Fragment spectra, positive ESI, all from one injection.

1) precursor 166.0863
**intense [25-100%]** 103.053 [C8H7+ loss of CH5NO2]	120.081 [C8H10N+ loss of CH2O2]
**moderate [5-25%]** 84.960	91.051	91.069	93.064	101.004	102.046	103.953	104.058	107.061	121.082	124.092	125.072	126.960	128.959	140.026	142.975	143.976	151.026
Result: Ion C9H12NO2+, likely [M+H]+ of C9H11NO2; structure open. Observed at 46 s.
Ranked candidates for C9H11NO2 [M+H]+: Phenylalanine, NC(Cc1ccccc1)C(=O)O, p=0.34; not listed, p=0.66

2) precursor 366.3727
**intense [25-100%]** 284.294 [C18H38NO+ loss of C6H10]	366.371 [precursor]
**moderate [5-25%]** 102.087	116.109	147.116	150.941	165.979	166.980	172.117	196.869	199.965	212.111	228.981	231.147	246.129	263.277	284.337	285.296	306.160	319.184	364.207
**faint [0-5%]** 84.044 [C4H6NO+]	89.073	110.113	183.071	227.204	283.276	323.036
Result: Composition C24H48NO+; not identified further. Observed at 603 s.

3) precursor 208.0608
**intense [25-100%]** 116.050 [C8H6N+ loss of C2H4O4]	134.061 [C8H8NO+ loss of C2H2O3]	144.045 [C9H6NO+ loss of CH2O2 + H2O]	162.055 [C9H8NO2+ loss of CH2O2]
**moderate [5-25%]** 81.029	82.986	84.961	92.052	98.978	103.985	108.077	120.955	127.007	128.894	130.935	135.062	140.948	145.051	150.092	155.008	160.912	163.057	164.062	168.924	173.992	186.935	194.982	198.938
Result: Composition C10H10NO4+; not identified further. Observed at 168 s.

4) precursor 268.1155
**intense [25-100%]** 87.044 [C4H7O2+]	101.060 [C5H9O2+]	172.096 [C8H14NO3+ loss of C3H5NaO2]	186.111
**moderate [5-25%]** 88.048	102.063	112.075 [C6H10NO+]	126.094	156.056	190.115
**faint [0-5%]** 87.009	124.089	130.086 [C6H12NO2+]	135.062	136.929	138.052 [C5H9NNaO2+]	144.081 [C10H10N+]	149.007	151.080	161.096	184.054	187.115	194.080 [C10H12NO3+ loss of CH7NaO2]	200.042	205.965	214.984	224.157	225.953
Result: Composition C11H19NNaO5+; not identified further. This ion alone may not settle the call. Observed at 214 s.

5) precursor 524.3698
**intense [25-100%]** 184.073 [C5H15NO4P+]
**moderate [5-25%]** 86.101	104.107 [C5H14NO+]	108.951	109.101 [C8H13+]	125.000 [C2H6O4P+]	154.919	185.077	223.979	242.834	243.938	255.213	258.103	273.096	292.080	300.133	305.020	321.954	326.924	329.247	332.937	341.309 [C24H39N+•]	354.314 [C25H40N+]	366.223	382.295	494.496	521.308	524.373 [precursor]
Result: Lipid: LPC 18:0 (C26H54NO7P, [M+H]+). Observed at 437 s.

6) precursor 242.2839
**intense [25-100%]** 100.112 [C6H14N+]	142.159 [C9H20N+]	184.205 [C12H26N+ loss of C4H10]	186.222 [C12H28N+ loss of C4H8]	242.284 [precursor]
**moderate [5-25%]** 114.957	128.144 [C8H18N+]	130.159 [C8H20N+]	143.161	187.226
**faint [0-5%]** 101.120	129.147	146.961
Result: Tetrabutylammonium, CCCC[N+](CCCC)(CCCC)CCCC; C16H36N, [M]+. No standard was run. Likely class: Organonitrogen compounds. Observed at 300 s.
Ranked candidates for C16H36N [M]+: Tetrabutylammonium, CCCC[N+](CCCC)(CCCC)CCCC, p=0.94; not listed, p=0.06

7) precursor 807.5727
**intense [25-100%]** 415.281 [C24H40NaO4+]
**moderate [5-25%]** 357.278	416.285	433.291 [C24H42NaO5+]
**faint [0-5%]** 417.288
Result: Composition C48H80NaO8+; not identified further. Likely class: Steroids and steroid derivatives. Observed at 373 s.

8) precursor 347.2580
**intense [25-100%]** 107.085 [C8H11+]	121.101 [C9H13+]	145.101 [C11H13+]	147.117 [C11H15+]	149.131	159.116 [C12H15+]	161.132 [C12H17+]	173.133 [C13H17+]	175.150	193.122 [C12H17O2+]	255.210 [C19H27+ loss of C3H8O3]	256.215	329.247 [C22H33O2+ loss of H2O]
**moderate [5-25%]** 91.055 [C7H7+]	93.070 [C7H9+]	105.070 [C8H9+]	109.103	119.084	131.085 [C10H11+]	135.117 [C10H15+]	163.147 [C12H19+]	171.117 [C13H15+]	174.137	189.163 [C14H21+]	199.148 [C15H19+]	205.120	283.241 [C21H31+ loss of CH2O2 + H2O]	330.250
Result: Composition C22H35O3+; not identified further. Likely class: Steroids and steroid derivatives. Observed at 304 s.
Ranked candidates: CC1C(=O)OC2CC3C4CCC5CC(O)CCC5(C)C4CCC3(C)C21 as [M+H]+, p=0.13; Dinordeoxycholic acid, CC(C(=O)O)C1CCC2C3CCC4CC(O)CCC4(C)C3CC(O)C12C as [M+H-H2O]+, p=0.06; Bis-nor-chenodeoxycholic-acid, CC(C(=O)O)C1CCC2C3C(O)CC4CC(O)CCC4(C)C3CCC12C as [M+H-H2O]+, p=0.04; not listed, p=0.77

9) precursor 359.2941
**intense [25-100%]** 93.070 [C7H9+]	95.086 [C7H11+]	107.086 [C8H11+]	109.101 [C8H13+]	119.085 [C9H11+]	121.102 [C9H13+]	123.117 [C9H15+]	133.103	135.117 [C10H15+]	147.117 [C11H15+]	149.132 [C11H17+]	163.148 [C12H19+]	177.127 [C12H17O+]	189.162	195.136
**moderate [5-25%]** 81.070 [C6H9+]	91.055	97.067	105.071	136.121	151.114	159.115	161.132 [C12H17+]	177.164 [C13H21+]	203.181	213.162	249.185 [C16H25O2+]	263.200 [C17H27O2+ loss of C7H12]
Result: Composition C24H39O2+; not identified further. Likely class: Steroids and steroid derivatives. Observed at 432 s.

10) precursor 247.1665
**intense [25-100%]** 124.087 [C6H10N3+]	148.088 [C8H10N3+ loss of C4H9N3]
**moderate [5-25%]** 83.063	86.094	102.060	104.050 [C7H6N+]	107.060 [C6H7N2+]	107.110	125.090	126.097	133.928	137.092	142.024	145.071	146.088	149.090	162.067	163.129	165.112	207.111
**faint [0-5%]** 112.106	119.062	126.828	160.088	161.066	166.113	179.125	187.137
Result: Composition C12H19N6+; not identified further. Observed at 531 s.

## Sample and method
Organism: Rattus norvegicus
Instrument: maXis
Material: feces
Method: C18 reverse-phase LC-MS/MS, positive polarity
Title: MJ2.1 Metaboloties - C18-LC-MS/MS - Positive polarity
